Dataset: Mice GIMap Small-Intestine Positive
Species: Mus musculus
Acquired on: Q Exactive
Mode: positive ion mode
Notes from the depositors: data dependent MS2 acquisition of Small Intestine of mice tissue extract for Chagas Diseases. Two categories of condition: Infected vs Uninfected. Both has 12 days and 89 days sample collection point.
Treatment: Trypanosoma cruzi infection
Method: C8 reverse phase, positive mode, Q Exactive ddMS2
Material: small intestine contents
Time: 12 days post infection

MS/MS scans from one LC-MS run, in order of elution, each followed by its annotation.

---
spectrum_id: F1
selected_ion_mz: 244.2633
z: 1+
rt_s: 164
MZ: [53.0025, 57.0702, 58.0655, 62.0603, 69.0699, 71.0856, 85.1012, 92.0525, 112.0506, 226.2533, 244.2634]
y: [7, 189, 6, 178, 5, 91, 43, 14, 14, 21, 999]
assignment: [null, "C4H9+", null, "C2H8NO+", null, "C5H11+", "C6H13+", null, null, "C15H32N+", "C15H34NO+ precursor"]
-> Ion C15H34NO+, likely [M+H]+ of C15H33NO; structure open.
Chance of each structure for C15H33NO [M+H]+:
- 16% 2-(tridecan-2-ylamino)ethanol, CCCCCCCCCCCC(C)NCCO
- 84% not listed

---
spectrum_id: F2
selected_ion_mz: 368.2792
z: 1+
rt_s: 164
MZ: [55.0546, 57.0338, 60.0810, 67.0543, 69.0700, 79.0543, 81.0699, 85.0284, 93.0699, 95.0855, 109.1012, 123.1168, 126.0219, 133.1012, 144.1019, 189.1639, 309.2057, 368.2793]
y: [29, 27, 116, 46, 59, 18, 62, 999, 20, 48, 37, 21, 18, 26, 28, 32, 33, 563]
assignment: [null, null, "C3H10N+", "C5H7+", "C5H9+", null, "C6H9+", "C4H5O2+", null, "C7H11+", null, null, null, null, null, null, null, "C21H38NO4+ precursor"]
-> CAR 14:2, C21H37NO4, [M+H]+; acylcarnitine by its class-specific fragments.

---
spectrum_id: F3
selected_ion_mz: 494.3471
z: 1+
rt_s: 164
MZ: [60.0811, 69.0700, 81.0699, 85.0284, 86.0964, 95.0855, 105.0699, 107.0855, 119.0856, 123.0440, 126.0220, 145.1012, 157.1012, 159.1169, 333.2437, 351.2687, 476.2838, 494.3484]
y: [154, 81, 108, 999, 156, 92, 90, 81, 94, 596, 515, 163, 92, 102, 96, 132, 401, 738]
assignment: ["C3H10N+", "C5H9+", "C6H9+", "C4H5O2+", "C5H12N+", "C7H11+", "C8H9+", "C8H11+", "C9H11+", "C7H7O2+", null, "C11H13+", "C12H13+", "C12H15+", null, "C25H35O+", null, "C28H48NO6+ precursor"]
-> [M+H]+ of CAR 21:4;O2, C28H47NO6 (rule-based lipid annotation).

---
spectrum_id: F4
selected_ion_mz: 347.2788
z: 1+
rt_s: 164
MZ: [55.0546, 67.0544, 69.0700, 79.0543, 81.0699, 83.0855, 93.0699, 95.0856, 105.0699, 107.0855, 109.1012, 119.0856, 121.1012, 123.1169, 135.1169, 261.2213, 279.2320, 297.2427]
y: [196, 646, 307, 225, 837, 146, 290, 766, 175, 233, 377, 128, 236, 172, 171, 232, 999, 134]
assignment: ["C4H7+", "C5H7+", "C5H9+", "C6H7+", "C6H9+", "C6H11+", "C7H9+", "C7H11+", "C8H9+", "C8H11+", "C8H13+", "C9H11+", "C9H13+", "C9H15+", "C10H15+", "C18H29O+", "C18H31O2+", "C18H33O3+"]
-> Ion C19H39O5+, likely [M+H]+ of C19H38O5; structure open.
Chance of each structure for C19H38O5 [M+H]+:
- 30% methyl (9S,12S,13S)-9,12,13-trihydroxyoctadecanoate, CCCCCC(O)C(O)CCC(O)CCCCCCCC(=O)OC
- 5% methyl 9,10,13-trihydroxyoctadecanoate, CCCCCC(O)CCC(O)C(O)CCCCCCCC(=O)OC
- 3% methyl 9,10,12-trihydroxyoctadecanoate, CCCCCCC(O)CC(O)C(O)CCCCCCCC(=O)OC
- 3% CCCCCC(O)C(O)CC(O)CCCCCCCCC(=O)OC (in silico)
- 59% not listed

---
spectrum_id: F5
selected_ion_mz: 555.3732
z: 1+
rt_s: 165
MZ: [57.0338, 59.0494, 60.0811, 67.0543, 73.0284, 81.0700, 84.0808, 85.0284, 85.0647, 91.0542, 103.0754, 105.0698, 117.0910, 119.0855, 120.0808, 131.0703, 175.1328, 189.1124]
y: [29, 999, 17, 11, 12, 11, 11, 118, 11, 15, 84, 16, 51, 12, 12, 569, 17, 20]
assignment: [null, "C3H7O+", null, null, null, null, null, "C4H5O2+", null, null, "C5H11O2+", null, "C6H13O2+", null, null, "C6H11O3+", null, null]
-> Composition C27H55O11+; not identified further.

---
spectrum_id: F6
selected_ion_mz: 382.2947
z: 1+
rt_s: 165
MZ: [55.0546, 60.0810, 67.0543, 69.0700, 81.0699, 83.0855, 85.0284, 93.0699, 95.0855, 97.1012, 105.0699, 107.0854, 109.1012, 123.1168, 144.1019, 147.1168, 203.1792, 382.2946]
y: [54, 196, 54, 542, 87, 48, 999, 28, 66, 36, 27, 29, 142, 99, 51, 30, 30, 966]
assignment: ["C4H7+", "C3H10N+", "C5H7+", "C5H9+", "C6H9+", "C6H11+", "C4H5O2+", null, "C7H11+", "C7H13+", "C8H9+", null, "C8H13+", "C9H15+", "C7H14NO2+", "C11H15+", "C15H23+", "C22H40NO4+ precursor"]
-> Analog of CAR 18:2; mass difference -42.0470, -C3H6. Likely C22H39NO4, observed as [M+H]+. Likely change: C3H6 fewer (shorter chain). Treat the relationship as a lead only.

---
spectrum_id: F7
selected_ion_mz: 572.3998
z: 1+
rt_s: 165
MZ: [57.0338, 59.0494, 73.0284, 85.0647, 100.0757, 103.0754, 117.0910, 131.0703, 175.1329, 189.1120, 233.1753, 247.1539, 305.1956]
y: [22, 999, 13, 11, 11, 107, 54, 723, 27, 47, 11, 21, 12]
assignment: [null, "C3H7O+", null, null, null, "C5H11O2+", "C6H13O2+", "C6H11O3+", null, "C9H17O4+", null, null, null]
-> Ion C27H58NO11+, likely [M+NH4]+ of C27H54O11; structure open.
Chance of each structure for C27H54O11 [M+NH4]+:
- 10% CC(O)COC(C)COC(C)COC(C)COC(C)COC(C)COC(C)COC(C)COC(C)C(=O)O (in silico)
- 8% CC(O)COC(C)COC(C)COC(C)C(=O)OC(C)COC(C)COC(C)COC(C)COC(C)CO
- 7% CC(O)COC(C)COC(C)COC(C)COC(C)COC(C)COC(C)COC(C)COCCC(=O)O
- 75% not listed

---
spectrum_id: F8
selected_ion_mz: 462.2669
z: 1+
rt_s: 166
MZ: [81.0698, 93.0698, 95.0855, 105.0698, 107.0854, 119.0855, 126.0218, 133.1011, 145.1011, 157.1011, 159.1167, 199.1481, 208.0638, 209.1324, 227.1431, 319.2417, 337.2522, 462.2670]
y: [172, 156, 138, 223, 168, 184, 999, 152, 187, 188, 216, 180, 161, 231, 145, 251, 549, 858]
assignment: ["C6H9+", "C7H9+", "C7H11+", "C8H9+", "C8H11+", "C9H11+", "C2H8NO3S+", "C10H13+", "C11H13+", "C12H13+", "C12H15+", "C15H19+", "C7H14NO4S+", "C16H17+", null, "C24H31+", "C24H33O+", "C26H40NO4S+ precursor"]
-> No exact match. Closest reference: Taurocholic acid, CC(CCC(=O)NCCS(=O)(=O)O)C1CCC2C3C(O)CC4CC(O)CCC4(C)C3CC(O)C12C ([M+H-2H2O]+ 480.2778), shifted by -18.0106 (-H2O). That gives C26H40NO4S+.
